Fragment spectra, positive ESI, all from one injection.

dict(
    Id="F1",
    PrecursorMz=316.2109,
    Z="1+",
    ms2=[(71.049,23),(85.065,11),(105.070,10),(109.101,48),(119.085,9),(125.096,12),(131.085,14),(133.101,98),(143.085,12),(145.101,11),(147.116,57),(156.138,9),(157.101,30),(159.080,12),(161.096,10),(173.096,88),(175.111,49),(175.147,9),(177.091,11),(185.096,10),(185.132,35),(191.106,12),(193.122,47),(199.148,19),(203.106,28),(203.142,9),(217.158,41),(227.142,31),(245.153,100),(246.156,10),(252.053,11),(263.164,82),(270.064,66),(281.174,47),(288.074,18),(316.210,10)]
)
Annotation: Ion C16H30NO5+, likely [M+NH4]+ of C16H26O5; structure open. (p = 0.98). Elutes at 3.2 min.
Peak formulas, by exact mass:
  316.210 C16H30NO5+ precursor
  281.174 C16H25O4+ loss of H2O + NH3
  263.164 C16H23O3+ loss of 2 H2O + NH3
  245.153 C16H21O2+ loss of H9NO3
  227.142 C16H19O+ loss of H11NO4
  217.158 C15H21O+ loss of CH9NO4
  203.142 C14H19O+ loss of C2H11NO4
  203.106 C13H15O2+ loss of C3H15NO3
  199.148 C15H19+ loss of CH11NO5
  185.132 C14H17+ loss of C2H13NO5
  185.096 C13H13O+ loss of C3H17NO4
  175.147 C13H19+ loss of C3H11NO5
  173.096 C12H13O+ loss of C4H17NO4
  161.096 C11H13O+ loss of C5H17NO4
  159.080 C11H11O+ loss of C5H19NO4
  157.101 C12H13+ loss of C4H17NO5
  156.138 C9H18NO+ loss of C7H12O4
  147.116 C11H15+ loss of C5H15NO5
  145.101 C11H13+ loss of C5H17NO5
  143.085 C11H11+ loss of C5H19NO5
  133.101 C10H13+ loss of C6H17NO5
  131.085 C10H11+ loss of C6H19NO5
  125.096 C8H13O+ loss of C8H17NO4
  119.085 C9H11+ loss of C7H19NO5
  109.101 C8H13+
  105.070 C8H9+
  85.065 C5H9O+
  71.049 C4H7O+

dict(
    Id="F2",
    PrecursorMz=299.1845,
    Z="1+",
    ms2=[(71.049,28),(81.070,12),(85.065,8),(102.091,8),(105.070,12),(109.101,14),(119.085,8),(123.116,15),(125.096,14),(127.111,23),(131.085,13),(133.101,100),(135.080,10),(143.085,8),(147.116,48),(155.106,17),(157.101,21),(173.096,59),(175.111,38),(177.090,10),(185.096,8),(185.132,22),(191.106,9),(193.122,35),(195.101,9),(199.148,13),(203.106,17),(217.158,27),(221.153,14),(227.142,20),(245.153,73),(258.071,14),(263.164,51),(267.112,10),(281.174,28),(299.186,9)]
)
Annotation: The ion is C16H27O5+. (p = 0.99). Elutes at 3.2 min.
Peak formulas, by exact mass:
  299.186 C16H27O5+ precursor
  281.174 C16H25O4+ loss of H2O
  263.164 C16H23O3+ loss of 2 H2O
  245.153 C16H21O2+ loss of 3 H2O
  227.142 C16H19O+ loss of H8O4
  221.153 C14H21O2+ loss of C2H6O3
  217.158 C15H21O+ loss of CH6O4
  203.106 C13H15O2+ loss of C3H12O3
  199.148 C15H19+ loss of CH8O5
  195.101 C11H15O3+ loss of C5H12O2
  193.122 C12H17O2+ loss of C4H10O3
  185.132 C14H17+ loss of C2H10O5
  185.096 C13H13O+ loss of C3H14O4
  157.101 C12H13+ loss of C4H14O5
  155.106 C9H15O2+ loss of C7H12O3
  147.116 C11H15+ loss of C5H12O5
  143.085 C11H11+ loss of C5H16O5
  135.080 C9H11O+ loss of C7H16O4
  133.101 C10H13+ loss of C6H14O5
  131.085 C10H11+ loss of C6H16O5
  127.111 C8H15O+ loss of C8H12O4
  125.096 C8H13O+ loss of C8H14O4
  123.116 C9H15+ loss of C7H12O5
  119.085 C9H11+ loss of C7H16O5
  109.101 C8H13+ loss of C8H14O5
  105.070 C8H9+ loss of C8H18O5
  85.065 C5H9O+
  81.070 C6H9+
  71.049 C4H7O+

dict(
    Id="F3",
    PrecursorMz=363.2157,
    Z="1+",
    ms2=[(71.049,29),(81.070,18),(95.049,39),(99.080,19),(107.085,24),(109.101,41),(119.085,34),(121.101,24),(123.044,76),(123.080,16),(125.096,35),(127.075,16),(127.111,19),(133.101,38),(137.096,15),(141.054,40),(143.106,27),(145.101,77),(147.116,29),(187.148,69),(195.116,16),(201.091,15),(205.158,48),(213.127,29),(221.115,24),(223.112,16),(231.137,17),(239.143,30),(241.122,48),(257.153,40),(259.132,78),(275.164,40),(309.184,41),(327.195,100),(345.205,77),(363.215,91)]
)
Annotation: The ion is C21H31O5+. (p = 1.00). Elutes at 3.2 min.
Peak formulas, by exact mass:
  363.215 C21H31O5+ precursor
  345.205 C21H29O4+ loss of H2O
  327.195 C21H27O3+ loss of 2 H2O
  309.184 C21H25O2+ loss of 3 H2O
  275.164 C17H23O3+ loss of C4H8O2
  259.132 C16H19O3+ loss of C5H12O2
  257.153 C17H21O2+ loss of C4H10O3
  231.137 C15H19O2+ loss of C6H12O3
  213.127 C15H17O+ loss of C6H14O4
  205.158 C14H21O+ loss of C7H10O4
  201.091 C13H13O2+ loss of C8H18O3
  195.116 C15H15+ loss of C6H16O5
  187.148 C14H19+ loss of C7H12O5
  147.116 C11H15+
  145.101 C11H13+
  143.106 C8H15O2+
  141.054 C7H9O3+
  137.096 C9H13O+
  133.101 C10H13+
  127.111 C8H15O+
  127.075 C7H11O2+
  125.096 C8H13O+
  123.080 C8H11O+
  123.044 C7H7O2+
  121.101 C9H13+
  119.085 C9H11+
  109.101 C8H13+
  107.085 C8H11+
  99.080 C6H11O+
  95.049 C6H7O+
  81.070 C6H9+
  71.049 C4H7O+

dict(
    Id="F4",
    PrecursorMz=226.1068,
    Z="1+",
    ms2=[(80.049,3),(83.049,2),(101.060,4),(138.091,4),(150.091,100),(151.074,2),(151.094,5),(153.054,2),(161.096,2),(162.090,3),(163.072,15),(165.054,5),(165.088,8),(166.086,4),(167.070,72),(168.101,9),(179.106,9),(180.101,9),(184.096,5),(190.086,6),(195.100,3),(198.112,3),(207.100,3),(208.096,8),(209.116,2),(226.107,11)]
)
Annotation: Ion C11H16NO4+, likely [M+H]+ of C11H15NO4; structure open. (p = 0.96). Elutes at 3.1 min.
Peak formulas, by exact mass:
  226.107 C11H16NO4+ precursor
  208.096 C11H14NO3+ loss of H2O
  190.086 C11H12NO2+ loss of 2 H2O
  184.096 C9H14NO3+ loss of C2H2O
  180.101 C10H14NO2+ loss of CH2O2
  168.101 C9H14NO2+ loss of C2H2O2
  167.070 C9H11O3+ loss of C2H5NO
  166.086 C9H12NO2+ loss of C2H4O2
  165.054 C9H9O3+ loss of C2H7NO
  150.091 C9H12NO+ loss of C2H4O3

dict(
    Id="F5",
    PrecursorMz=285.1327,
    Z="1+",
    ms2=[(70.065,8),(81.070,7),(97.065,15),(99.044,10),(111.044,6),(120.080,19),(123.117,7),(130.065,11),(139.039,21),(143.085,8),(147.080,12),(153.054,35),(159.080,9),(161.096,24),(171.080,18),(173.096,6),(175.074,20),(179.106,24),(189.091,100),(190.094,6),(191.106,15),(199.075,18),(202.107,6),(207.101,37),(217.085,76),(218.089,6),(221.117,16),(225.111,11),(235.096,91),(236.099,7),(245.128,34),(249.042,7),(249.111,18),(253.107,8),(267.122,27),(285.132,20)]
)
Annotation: Formula only (level 4): C14H20O6, [M+H]+. Elutes at 3.1 min.
Peak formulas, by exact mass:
  285.132 C14H21O6+ precursor
  267.122 C14H19O5+ loss of H2O
  253.107 C13H17O5+ loss of CH4O
  249.111 C14H17O4+ loss of 2 H2O
  235.096 C13H15O4+ loss of CH6O2
  225.111 C12H17O4+ loss of C2H4O2
  221.117 C13H17O3+ loss of CH2O2 + H2O
  217.085 C13H13O3+ loss of CH8O3
  207.101 C12H15O3+ loss of C2H6O3
  199.075 C13H11O2+ loss of CH10O4
  191.106 C12H15O2+ loss of C2H6O4
  189.091 C12H13O2+ loss of C2H8O4
  179.106 C11H15O2+ loss of C3H6O4
  175.074 C11H11O2+ loss of C3H10O4
  173.096 C12H13O+ loss of C2H8O5
  171.080 C12H11O+ loss of C2H10O5
  161.096 C11H13O+ loss of C3H8O5
  159.080 C11H11O+ loss of C3H10O5
  153.054 C8H9O3+ loss of C6H12O3
  147.080 C10H11O+ loss of C4H10O5
  143.085 C11H11+ loss of C3H10O6
  139.039 C7H7O3+ loss of C7H14O3
  123.117 C9H15+ loss of C5H6O6
  111.044 C6H7O2+ loss of C8H14O4
  99.044 C5H7O2+ loss of C9H14O4
  97.065 C6H9O+ loss of C8H12O5
  81.070 C6H9+

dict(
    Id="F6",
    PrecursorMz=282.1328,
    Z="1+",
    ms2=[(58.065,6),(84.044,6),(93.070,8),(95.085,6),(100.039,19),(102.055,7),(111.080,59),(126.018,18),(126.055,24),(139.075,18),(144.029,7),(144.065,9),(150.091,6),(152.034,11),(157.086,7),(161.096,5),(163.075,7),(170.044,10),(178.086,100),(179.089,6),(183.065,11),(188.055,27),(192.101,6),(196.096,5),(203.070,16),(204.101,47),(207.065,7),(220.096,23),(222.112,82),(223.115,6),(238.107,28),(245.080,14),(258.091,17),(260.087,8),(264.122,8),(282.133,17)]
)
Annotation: Ion C14H20NO5+, likely [M+H]+ of C14H19NO5; structure open. (p = 0.94). Elutes at 3.2 min.
Peak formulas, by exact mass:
  282.133 C14H20NO5+ precursor
  264.122 C14H18NO4+ loss of H2O
  238.107 C12H16NO4+ loss of C2H4O
  222.112 C12H16NO3+ loss of C2H4O2
  220.096 C12H14NO3+ loss of C2H6O2
  207.065 C11H11O4+ loss of C3H9NO
  204.101 C12H14NO2+ loss of C2H6O3
  203.070 C12H11O3+ loss of C2H9NO2
  196.096 C10H14NO3+ loss of C4H6O2
  192.101 C11H14NO2+ loss of C3H6O3
  188.055 C7H10NO5+ loss of C7H10
  183.065 C9H11O4+ loss of C5H9NO
  178.086 C10H12NO2+ loss of C4H8O3
  170.044 C7H8NO4+ loss of C7H12O
  163.075 C10H11O2+ loss of C4H9NO3
  161.096 C11H13O+ loss of C3H7NO4
  157.086 C8H13O3+ loss of C6H7NO2
  152.034 C7H6NO3+ loss of C7H14O2
  150.091 C9H12NO+ loss of C5H8O4
  144.065 C6H10NO3+ loss of C8H10O2
  144.029 C5H6NO4+ loss of C9H14O
  139.075 C8H11O2+ loss of C6H9NO3
  126.055 C6H8NO2+ loss of C8H12O3
  126.018 C5H4NO3+ loss of C9H16O2
  111.080 C7H11O+ loss of C7H9NO4
  102.055 C4H8NO2+ loss of C10H12O3
  100.039 C4H6NO2+ loss of C10H14O3
  95.085 C7H11+ loss of C7H9NO5
  93.070 C7H9+ loss of C7H11NO5
  84.044 C4H6NO+ loss of C10H14O4
  58.065 C3H8N+

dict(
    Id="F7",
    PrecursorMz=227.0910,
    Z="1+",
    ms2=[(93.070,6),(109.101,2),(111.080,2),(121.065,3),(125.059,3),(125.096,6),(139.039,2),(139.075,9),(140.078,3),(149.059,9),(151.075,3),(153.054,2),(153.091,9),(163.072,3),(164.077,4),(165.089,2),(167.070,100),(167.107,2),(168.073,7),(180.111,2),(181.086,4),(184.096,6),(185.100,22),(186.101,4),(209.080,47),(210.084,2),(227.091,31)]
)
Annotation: Ion C11H15O5+, likely [M+H]+ of C11H14O5; structure open. (p = 0.94). Elutes at 3.3 min.
Peak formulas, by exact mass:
  227.091 C11H15O5+ precursor
  209.080 C11H13O4+ loss of H2O
  181.086 C10H13O3+ loss of CH2O2
  167.070 C9H11O3+ loss of C2H4O2
  153.091 C9H13O2+ loss of C2H2O3
  149.059 C9H9O2+ loss of C2H6O3
  139.075 C8H11O2+ loss of C3H4O3
  125.096 C8H13O+ loss of C3H2O4
  93.070 C7H9+ loss of C4H6O5

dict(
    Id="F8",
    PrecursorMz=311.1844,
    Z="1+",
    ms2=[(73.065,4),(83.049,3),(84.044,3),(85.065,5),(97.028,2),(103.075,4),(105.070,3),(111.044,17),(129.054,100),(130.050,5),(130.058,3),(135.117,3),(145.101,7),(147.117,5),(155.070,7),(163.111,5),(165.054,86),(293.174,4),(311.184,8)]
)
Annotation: Tentative composition C17H27O5+. (p = 0.81). Elutes at 3.3 min.
Peak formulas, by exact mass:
  311.184 C17H27O5+ precursor
  165.054 C9H9O3+ loss of C8H18O2
  163.111 C11H15O+ loss of C6H12O4
  155.070 C8H11O3+ loss of C9H16O2
  147.117 C11H15+ loss of C6H12O5
  145.101 C11H13+ loss of C6H14O5
  129.054 C6H9O3+ loss of C11H18O2
  111.044 C6H7O2+
  85.065 C5H9O+

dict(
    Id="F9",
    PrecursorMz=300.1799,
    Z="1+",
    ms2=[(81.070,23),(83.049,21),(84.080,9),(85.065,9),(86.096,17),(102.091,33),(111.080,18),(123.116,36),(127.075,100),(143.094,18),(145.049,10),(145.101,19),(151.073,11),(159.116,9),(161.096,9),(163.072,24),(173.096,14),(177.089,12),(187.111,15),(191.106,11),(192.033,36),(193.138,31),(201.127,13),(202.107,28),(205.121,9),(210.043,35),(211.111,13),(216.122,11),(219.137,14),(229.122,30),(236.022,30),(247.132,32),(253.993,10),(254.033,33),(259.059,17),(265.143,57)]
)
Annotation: The ion is C15H26NO5+. (p = 1.00). Elutes at 3.1 min.
Peak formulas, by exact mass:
  265.143 C15H21O4+ loss of H2O + NH3
  247.132 C15H19O3+ loss of 2 H2O + NH3
  229.122 C15H17O2+ loss of H9NO3
  219.137 C14H19O2+ loss of CH7NO3
  216.122 C10H18NO4+ loss of C5H8O
  211.111 C15H15O+ loss of H11NO4
  202.107 C9H16NO4+ loss of C6H10O
  201.127 C14H17O+ loss of CH9NO4
  191.106 C12H15O2+ loss of C3H11NO3
  187.111 C13H15O+ loss of C2H11NO4
  173.096 C12H13O+ loss of C3H13NO4
  161.096 C11H13O+ loss of C4H13NO4
  159.116 C12H15+ loss of C3H11NO5
  145.101 C11H13+ loss of C4H13NO5
  145.049 C6H9O4+ loss of C9H17NO
  127.075 C7H11O2+ loss of C8H15NO3
  123.116 C9H15+ loss of C6H11NO5
  111.080 C7H11O+ loss of C8H15NO4
  85.065 C5H9O+
  83.049 C5H7O+
  81.070 C6H9+

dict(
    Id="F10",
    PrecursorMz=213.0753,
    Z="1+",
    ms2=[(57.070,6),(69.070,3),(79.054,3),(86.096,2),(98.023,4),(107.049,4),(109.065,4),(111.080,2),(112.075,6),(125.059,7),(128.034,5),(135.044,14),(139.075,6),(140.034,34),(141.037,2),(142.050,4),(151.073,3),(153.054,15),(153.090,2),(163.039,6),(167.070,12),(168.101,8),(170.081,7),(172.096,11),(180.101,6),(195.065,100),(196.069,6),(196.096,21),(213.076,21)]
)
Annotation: Ion C10H13O5+, likely [M+H]+ of C10H12O5; structure open. (p = 0.93). Elutes at 3.0 min.
Peak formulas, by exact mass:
  213.076 C10H13O5+ precursor
  195.065 C10H11O4+ loss of H2O
  167.070 C9H11O3+ loss of CH2O2
  163.039 C9H7O3+ loss of CH6O2
  153.054 C8H9O3+ loss of C2H4O2
  139.075 C8H11O2+ loss of C2H2O3
  135.044 C8H7O2+ loss of C2H6O3
  125.059 C7H9O2+ loss of C3H4O3
  109.065 C7H9O+ loss of C3H4O4
  57.070 C4H9+ loss of C6H4O5

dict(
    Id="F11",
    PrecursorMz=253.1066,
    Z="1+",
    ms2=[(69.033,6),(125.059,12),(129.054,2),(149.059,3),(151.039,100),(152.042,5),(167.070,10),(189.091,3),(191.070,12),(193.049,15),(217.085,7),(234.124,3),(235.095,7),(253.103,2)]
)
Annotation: Ion C13H17O5+, likely [M+H]+ of C13H16O5; structure open. (p = 1.00). Elutes at 3.2 min.
Peak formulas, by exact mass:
  235.095 C13H15O4+ loss of H2O
  217.085 C13H13O3+ loss of 2 H2O
  193.049 C10H9O4+ loss of C3H8O
  191.070 C11H11O3+ loss of C2H6O2
  167.070 C9H11O3+ loss of C4H6O2
  151.039 C8H7O3+ loss of C5H10O2
  125.059 C7H9O2+ loss of C6H8O3
  69.033 C4H5O+ loss of C9H12O4

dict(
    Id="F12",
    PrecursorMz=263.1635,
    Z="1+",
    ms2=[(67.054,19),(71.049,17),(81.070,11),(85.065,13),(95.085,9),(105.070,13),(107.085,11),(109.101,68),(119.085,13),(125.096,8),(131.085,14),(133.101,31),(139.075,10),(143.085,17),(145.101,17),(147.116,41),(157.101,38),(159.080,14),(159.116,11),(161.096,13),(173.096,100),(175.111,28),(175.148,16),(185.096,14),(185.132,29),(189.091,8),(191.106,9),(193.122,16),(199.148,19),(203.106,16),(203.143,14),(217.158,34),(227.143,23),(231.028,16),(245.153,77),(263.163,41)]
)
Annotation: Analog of parthenolide (C=C1C(=O)OC2C1CCC(C)=CCCC1(C)OC21); mass difference +14.0157, +CH2. (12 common, 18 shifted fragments) Ion C16H23O3+, neutral C16H22O3. The formula is firmer than the structure. Elutes at 3.2 min.
Peak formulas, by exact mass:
  263.163 C16H23O3+ precursor
  245.153 C16H21O2+ loss of H2O
  227.143 C16H19O+ loss of 2 H2O
  217.158 C15H21O+ loss of CH2O2
  203.143 C14H19O+ loss of C2H4O2
  203.106 C13H15O2+ loss of C3H8O
  199.148 C15H19+ loss of CH2O2 + H2O
  191.106 C12H15O2+ loss of C4H8O
  189.091 C12H13O2+ loss of C4H10O
  185.132 C14H17+ loss of C2H6O3
  185.096 C13H13O+ loss of C3H10O2
  175.148 C13H19+ loss of C3H4O3
  175.111 C12H15O+ loss of C4H8O2
  173.096 C12H13O+ loss of C4H10O2
  161.096 C11H13O+ loss of C5H10O2
  159.116 C12H15+ loss of C4H8O3
  157.101 C12H13+ loss of C4H10O3
  147.116 C11H15+ loss of C5H8O3
  145.101 C11H13+ loss of C5H10O3
  143.085 C11H11+ loss of C5H12O3
  133.101 C10H13+ loss of C6H10O3
  131.085 C10H11+ loss of C6H12O3
  119.085 C9H11+ loss of C7H12O3
  109.101 C8H13+ loss of C8H10O3
  107.085 C8H11+ loss of C8H12O3
  105.070 C8H9+ loss of C8H14O3
  95.085 C7H11+ loss of C9H12O3
  81.070 C6H9+ loss of C10H14O3
  67.054 C5H7+ loss of C11H16O3

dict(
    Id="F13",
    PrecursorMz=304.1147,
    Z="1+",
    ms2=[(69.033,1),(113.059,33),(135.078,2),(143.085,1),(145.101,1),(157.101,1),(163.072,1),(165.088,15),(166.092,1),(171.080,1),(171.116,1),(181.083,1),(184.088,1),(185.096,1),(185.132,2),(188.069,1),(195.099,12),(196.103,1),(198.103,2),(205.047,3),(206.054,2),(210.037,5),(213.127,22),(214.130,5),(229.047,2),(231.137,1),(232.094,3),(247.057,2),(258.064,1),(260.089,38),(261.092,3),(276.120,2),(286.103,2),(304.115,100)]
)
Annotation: Ion C14H19NNaO5+, likely [M+Na]+ of C14H19NO5; structure open. (p = 0.91). Elutes at 3.2 min.
Peak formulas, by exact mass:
  304.115 C14H19NNaO5+ precursor
  286.103 C14H17NNaO4+ loss of H2O
  276.120 C13H19NNaO4+ loss of CO
  260.089 C12H15NNaO4+ loss of C2H4O
  247.057 C11H12NaO5+ loss of C3H7N
  232.094 C11H15NNaO3+ loss of C3H4O2
  229.047 C11H10NaO4+ loss of C3H9NO
  210.037 C7H9NNaO5+ loss of C7H10
  205.047 C9H10NaO4+ loss of C5H9NO
  195.099 C9H16NaO3+ loss of C5H3NO2
  165.088 C8H14NaO2+ loss of C6H5NO3
  135.078 C7H12NaO+ loss of C7H7NO4
  113.059 C6H9O2+ loss of C8H10NNaO3

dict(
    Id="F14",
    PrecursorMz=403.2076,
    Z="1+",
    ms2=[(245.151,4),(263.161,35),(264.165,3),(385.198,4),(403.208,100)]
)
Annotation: Ion C21H32NaO6+, likely [M+Na]+ of C21H32O6; structure open. (p = 0.98). Elutes at 3.0 min.
Peak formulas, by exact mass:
  403.208 C21H32NaO6+ precursor
  385.198 C21H30NaO5+ loss of H2O
  263.161 C14H24NaO3+ loss of C7H8O3
  245.151 C14H22NaO2+ loss of C7H10O4

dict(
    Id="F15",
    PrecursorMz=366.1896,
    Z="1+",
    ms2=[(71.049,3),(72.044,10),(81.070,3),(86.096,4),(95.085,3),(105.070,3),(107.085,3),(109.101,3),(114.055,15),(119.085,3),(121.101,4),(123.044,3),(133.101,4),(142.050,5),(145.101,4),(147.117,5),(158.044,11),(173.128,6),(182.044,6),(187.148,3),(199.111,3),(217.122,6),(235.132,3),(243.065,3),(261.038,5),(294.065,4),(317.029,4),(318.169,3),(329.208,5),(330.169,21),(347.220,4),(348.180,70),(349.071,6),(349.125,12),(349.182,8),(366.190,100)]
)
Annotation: Ion C19H28NO6+, likely [M+H]+ of C19H27NO6; structure open. (p = 0.83). Elutes at 3.2 min.
Peak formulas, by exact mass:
  366.190 C19H28NO6+ precursor
  348.180 C19H26NO5+ loss of H2O
  330.169 C19H24NO4+ loss of 2 H2O
  318.169 C18H24NO4+ loss of CH4O2
  235.132 C14H19O3+ loss of C5H9NO3
  217.122 C14H17O2+ loss of C5H11NO4
  199.111 C14H15O+ loss of C5H13NO5
  182.044 C8H8NO4+ loss of C11H20O2
  158.044 C6H8NO4+
  147.117 C11H15+
  145.101 C11H13+
  142.050 C6H8NO3+
  133.101 C10H13+
  123.044 C7H7O2+
  121.101 C9H13+
  119.085 C9H11+
  114.055 C5H8NO2+
  109.101 C8H13+
  95.085 C7H11+
  86.096 C5H12N+
  81.070 C6H9+
  72.044 C3H6NO+
  71.049 C4H7O+

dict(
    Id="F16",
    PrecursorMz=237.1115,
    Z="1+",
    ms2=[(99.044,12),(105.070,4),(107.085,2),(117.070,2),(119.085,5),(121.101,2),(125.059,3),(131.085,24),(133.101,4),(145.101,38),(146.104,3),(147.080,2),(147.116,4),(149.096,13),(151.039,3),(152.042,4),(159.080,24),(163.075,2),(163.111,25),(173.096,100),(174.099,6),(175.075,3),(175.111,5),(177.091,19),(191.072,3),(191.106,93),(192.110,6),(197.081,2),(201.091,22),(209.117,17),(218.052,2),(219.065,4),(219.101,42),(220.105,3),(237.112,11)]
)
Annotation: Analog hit: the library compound | CC(C(=O)O)=C1CCC2(C)CCC(=O)C(C)C2C1=O | [M+H]+ | delta -28.0313 | -C2H4. 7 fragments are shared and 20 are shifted. So [M+H]+ of C13H16O4. The formula is firmer than the structure. Elutes at 3.0 min.
Peak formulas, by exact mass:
  237.112 C13H17O4+ precursor
  219.101 C13H15O3+ loss of H2O
  209.117 C12H17O3+ loss of CO
  201.091 C13H13O2+ loss of 2 H2O
  191.106 C12H15O2+ loss of CH2O2
  177.091 C11H13O2+ loss of C2H4O2
  175.111 C12H15O+ loss of CH2O3
  173.096 C12H13O+ loss of CH2O2 + H2O
  163.111 C11H15O+ loss of C2H2O3
  163.075 C10H11O2+ loss of C3H6O2
  159.080 C11H11O+ loss of C2H6O3
  149.096 C10H13O+ loss of C3H4O3
  147.116 C11H15+ loss of C2H2O4
  147.080 C10H11O+ loss of C3H6O3
  145.101 C11H13+ loss of C2H4O4
  133.101 C10H13+ loss of C3H4O4
  131.085 C10H11+ loss of C3H6O4
  121.101 C9H13+ loss of C4H4O4
  119.085 C9H11+ loss of C4H6O4
  117.070 C9H9+ loss of C4H8O4
  107.085 C8H11+ loss of C5H6O4
  105.070 C8H9+ loss of C5H8O4

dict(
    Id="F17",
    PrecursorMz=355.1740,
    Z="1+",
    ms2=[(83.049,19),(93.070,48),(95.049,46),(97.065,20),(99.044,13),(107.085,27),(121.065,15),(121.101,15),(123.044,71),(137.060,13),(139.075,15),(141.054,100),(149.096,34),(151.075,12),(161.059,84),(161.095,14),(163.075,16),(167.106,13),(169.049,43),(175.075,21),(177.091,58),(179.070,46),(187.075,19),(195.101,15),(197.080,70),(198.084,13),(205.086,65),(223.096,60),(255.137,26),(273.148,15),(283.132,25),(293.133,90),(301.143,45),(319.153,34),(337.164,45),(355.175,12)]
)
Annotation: Ion C18H27O7+, likely [M+H]+ of C18H26O7; structure open. (p = 0.95). Elutes at 3.3 min.
Peak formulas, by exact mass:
  355.175 C18H27O7+ precursor
  337.164 C18H25O6+ loss of H2O
  319.153 C18H23O5+ loss of 2 H2O
  301.143 C18H21O4+ loss of 3 H2O
  283.132 C18H19O3+ loss of H8O4
  273.148 C17H21O3+ loss of CH6O4
  255.137 C17H19O2+ loss of CH8O5
  223.096 C12H15O4+ loss of C6H12O3
  205.086 C12H13O3+ loss of C6H14O4
  197.080 C10H13O4+ loss of C8H14O3
  195.101 C11H15O3+ loss of C7H12O4
  187.075 C12H11O2+ loss of C6H16O5
  179.070 C10H11O3+ loss of C8H16O4
  177.091 C11H13O2+ loss of C7H14O5
  175.075 C11H11O2+ loss of C7H16O5
  169.049 C8H9O4+ loss of C10H18O3
  167.106 C10H15O2+ loss of C8H12O5
  163.075 C10H11O2+ loss of C8H16O5
  161.095 C11H13O+ loss of C7H14O6
  161.059 C10H9O2+ loss of C8H18O5
  151.075 C9H11O2+
  149.096 C10H13O+
  141.054 C7H9O3+
  139.075 C8H11O2+
  137.060 C8H9O2+
  123.044 C7H7O2+
  121.101 C9H13+
  121.065 C8H9O+
  107.085 C8H11+
  99.044 C5H7O2+
  97.065 C6H9O+
  95.049 C6H7O+
  93.070 C7H9+
  83.049 C5H7O+

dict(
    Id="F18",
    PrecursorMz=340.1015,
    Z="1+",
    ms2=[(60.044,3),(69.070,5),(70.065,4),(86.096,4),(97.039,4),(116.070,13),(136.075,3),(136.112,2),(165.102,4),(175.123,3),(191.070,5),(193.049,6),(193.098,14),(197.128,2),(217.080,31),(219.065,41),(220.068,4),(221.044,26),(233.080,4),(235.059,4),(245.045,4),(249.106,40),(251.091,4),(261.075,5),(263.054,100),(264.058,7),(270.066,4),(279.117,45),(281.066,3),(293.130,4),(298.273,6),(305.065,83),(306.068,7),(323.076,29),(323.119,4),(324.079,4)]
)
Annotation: Ion C15H18NO8+, likely [M+NH4]+ of C15H14O8; structure open. (p = 0.97). Elutes at 3.0 min.
Peak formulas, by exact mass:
  323.076 C15H15O8+ loss of NH3
  305.065 C15H13O7+ loss of H2O + NH3
  263.054 C13H11O6+ loss of C2H7NO2
  261.075 C14H13O5+ loss of CH5NO3
  251.091 C13H15O5+ loss of C2H3NO3
  235.059 C12H11O5+ loss of C3H7NO3
  233.080 C13H13O4+ loss of C2H5NO4
  221.044 C11H9O5+ loss of C4H9NO3
  219.065 C12H11O4+ loss of C3H7NO4
  193.049 C10H9O4+ loss of C5H9NO4
  191.070 C11H11O3+ loss of C4H7NO5
  69.070 C5H9+

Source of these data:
Organism: Alternaria
MS platform: Q Exactive
Time: 3 weeks
Method: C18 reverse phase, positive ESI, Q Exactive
Material: fungal culture extract
Extract: ethyl acetate
Data set: Chemical and Genetic Fungal Diversity
